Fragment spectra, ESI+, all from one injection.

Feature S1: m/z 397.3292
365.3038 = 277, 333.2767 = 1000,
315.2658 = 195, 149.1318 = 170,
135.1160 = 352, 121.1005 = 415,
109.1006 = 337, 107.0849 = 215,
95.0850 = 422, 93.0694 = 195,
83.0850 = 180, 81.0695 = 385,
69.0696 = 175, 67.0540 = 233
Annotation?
Ion formula C24H45O4+; adduct and structure open. Likely class: Fatty Acyls. Observed at 11.1 min.
Peaks: 67.0540 = C5H7+; 69.0696 = C5H9+; 81.0695 = C6H9+; 83.0850 = C6H11+; 93.0694 = C7H9+; 95.0850 = C7H11+; 107.0849 = C8H11+; 109.1006 = C8H13+; 121.1005 = C9H13+; 135.1160 = C10H15+; 149.1318 = C11H17+; 315.2658 = C22H35O+ loss of C2H10O3; 333.2767 = C22H37O2+ loss of C2H8O2; 365.3038 = C23H41O3+ loss of CH4O

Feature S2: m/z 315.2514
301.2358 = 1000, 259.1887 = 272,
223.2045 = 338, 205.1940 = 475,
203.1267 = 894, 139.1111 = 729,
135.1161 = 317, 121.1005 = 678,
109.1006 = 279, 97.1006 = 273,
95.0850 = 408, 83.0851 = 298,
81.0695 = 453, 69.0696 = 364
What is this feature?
Ion C18H35O4+, likely [M+H]+ of C18H34O4; structure open. Observed at 11.1 min.
Peaks: 69.0696 = C5H9+; 81.0695 = C6H9+; 83.0851 = C6H11+; 95.0850 = C7H11+; 97.1006 = C7H13+; 109.1006 = C8H13+; 121.1005 = C9H13+; 135.1161 = C10H15+; 139.1111 = C9H15O+; 203.1267 = C10H19O4+; 205.1940 = C15H25+; 223.2045 = C15H27O+ loss of C3H8O3; 259.1887 = C14H27O4+ loss of C4H8; 301.2358 = C17H33O4+ loss of CH2

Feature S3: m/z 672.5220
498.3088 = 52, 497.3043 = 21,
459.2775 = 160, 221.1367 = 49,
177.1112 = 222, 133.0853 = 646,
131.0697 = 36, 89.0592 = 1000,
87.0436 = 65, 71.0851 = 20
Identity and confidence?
Ion C34H74NO11+, likely [M+NH4]+ of C34H70O11; structure open. Likely class: Organooxygen compounds. Observed at 11.1 min.
Possible structures for C34H70O11 [M+NH4]+ (probability): CCCCCCCCCCCCCCOCCOCCOCCOCCOCCOCCOCCOCCOCCOCCO: 0.28; CCCCCCCCCCCCC(C)OCCOCCOCCOCCOCCOCCOCCOCCOCCOCCO (in silico): 0.05; none of these: 0.67
Peaks: 87.0436 = C4H7O2+; 89.0592 = C4H9O2+; 133.0853 = C6H13O3+; 177.1112 = C8H17O4+; 221.1367 = C10H21O5+; 459.2775 = C20H43O11+

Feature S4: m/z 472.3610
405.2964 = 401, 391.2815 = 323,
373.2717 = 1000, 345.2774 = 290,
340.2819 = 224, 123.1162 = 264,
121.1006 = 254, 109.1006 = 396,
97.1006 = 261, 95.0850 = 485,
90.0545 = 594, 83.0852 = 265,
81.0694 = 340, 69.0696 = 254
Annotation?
Ion formula C26H50NO6+; adduct and structure open. Observed at 11.1 min.
Peaks: 69.0696 = C5H9+; 81.0694 = C6H9+; 83.0852 = C6H11+; 95.0850 = C7H11+; 97.1006 = C7H13+; 109.1006 = C8H13+; 121.1006 = C9H13+; 123.1162 = C9H15+; 340.2819 = C20H38NO3+; 345.2774 = C23H37O2+; 373.2717 = C24H37O3+ loss of C2H13NO3; 391.2815 = C24H39O4+ loss of C2H11NO2

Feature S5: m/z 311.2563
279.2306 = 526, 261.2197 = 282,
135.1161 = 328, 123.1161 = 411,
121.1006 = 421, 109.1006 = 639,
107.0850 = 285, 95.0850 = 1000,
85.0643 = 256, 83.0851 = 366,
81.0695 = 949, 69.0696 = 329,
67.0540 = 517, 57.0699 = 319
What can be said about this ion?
Ion formula C19H35O3+; adduct and structure open. Observed at 11.1 min.
Peaks: 57.0699 = C4H9+; 67.0540 = C5H7+; 69.0696 = C5H9+; 81.0695 = C6H9+; 83.0851 = C6H11+; 85.0643 = C5H9O+; 95.0850 = C7H11+; 107.0850 = C8H11+; 109.1006 = C8H13+; 121.1006 = C9H13+; 123.1161 = C9H15+; 135.1161 = C10H15+; 261.2197 = C18H29O+ loss of CH6O2; 279.2306 = C18H31O2+ loss of CH4O

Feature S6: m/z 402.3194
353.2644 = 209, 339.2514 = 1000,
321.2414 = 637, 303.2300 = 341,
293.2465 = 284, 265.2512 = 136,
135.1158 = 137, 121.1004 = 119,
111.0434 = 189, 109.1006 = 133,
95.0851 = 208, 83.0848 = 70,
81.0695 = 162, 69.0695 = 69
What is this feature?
Ion C22H44NO5+, likely [M+NH4]+ of C22H40O5; structure open. Observed at 11.1 min.
Peaks: 69.0695 = C5H9+; 81.0695 = C6H9+; 83.0848 = C6H11+; 95.0851 = C7H11+; 109.1006 = C8H13+; 111.0434 = C6H7O2+; 121.1004 = C9H13+; 135.1158 = C10H15+; 265.2512 = C18H33O+; 293.2465 = C19H33O2+; 303.2300 = C20H31O2+ loss of C2H13NO3; 321.2414 = C20H33O3+ loss of C2H11NO2; 339.2514 = C20H35O4+ loss of C2H9NO

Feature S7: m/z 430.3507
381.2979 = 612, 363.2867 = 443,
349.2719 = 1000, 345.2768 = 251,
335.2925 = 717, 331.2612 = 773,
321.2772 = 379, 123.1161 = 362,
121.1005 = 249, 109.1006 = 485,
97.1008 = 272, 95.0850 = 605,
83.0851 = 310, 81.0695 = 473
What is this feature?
Ion C24H48NO5+, likely [M+NH4]+ of C24H44O5; structure open. Observed at 11.1 min.
Peaks: 81.0695 = C6H9+; 83.0851 = C6H11+; 95.0850 = C7H11+; 97.1008 = C7H13+; 109.1006 = C8H13+; 121.1005 = C9H13+; 123.1161 = C9H15+; 321.2772 = C21H37O2+; 331.2612 = C22H35O2+ loss of C2H13NO3; 335.2925 = C22H39O2+ loss of C2H9NO3; 345.2768 = C23H37O2+ loss of CH11NO3; 349.2719 = C22H37O3+ loss of C2H11NO2; 363.2867 = C23H39O3+ loss of CH9NO2; 381.2979 = C23H41O4+ loss of CH7NO

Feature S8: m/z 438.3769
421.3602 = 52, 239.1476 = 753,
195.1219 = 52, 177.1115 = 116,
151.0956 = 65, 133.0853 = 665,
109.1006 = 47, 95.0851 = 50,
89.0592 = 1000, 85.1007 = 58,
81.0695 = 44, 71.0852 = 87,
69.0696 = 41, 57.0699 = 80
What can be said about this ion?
Ion C23H52NO6+, likely [M+NH4]+ of C23H48O6; structure open. Likely class: Organooxygen compounds. Observed at 11.1 min.
Possible structures for C23H48O6 [M+NH4]+ (probability): 2-[2-[2-[2-(2-tridecoxyethoxy)ethoxy]ethoxy]ethoxy]ethanol, CCCCCCCCCCCCCOCCOCCOCCOCCOCCO: 0.22; CCCCCCCCCCCC(C)OCCOCCOCCOCCOCCO (in silico): 0.05; none of these: 0.73
Peaks: 57.0699 = C4H9+; 69.0696 = C5H9+; 71.0852 = C5H11+; 81.0695 = C6H9+; 85.1007 = C6H13+; 95.0851 = C7H11+; 109.1006 = C8H13+; 151.0956 = C6H15O4+; 195.1219 = C8H19O5+; 239.1476 = C10H23O6+

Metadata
Listed for the study as a whole: environmental samples, Synechococcus
Acquired on: Q Exactive Plus
Preparation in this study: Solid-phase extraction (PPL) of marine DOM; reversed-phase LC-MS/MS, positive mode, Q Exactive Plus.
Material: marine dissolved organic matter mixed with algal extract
Method: positive mode MS2, Q Exactive Plus
Study: DOM Inter-Laboratory-LCMS-2021-Lab030
Tags: DOM, Interlab study
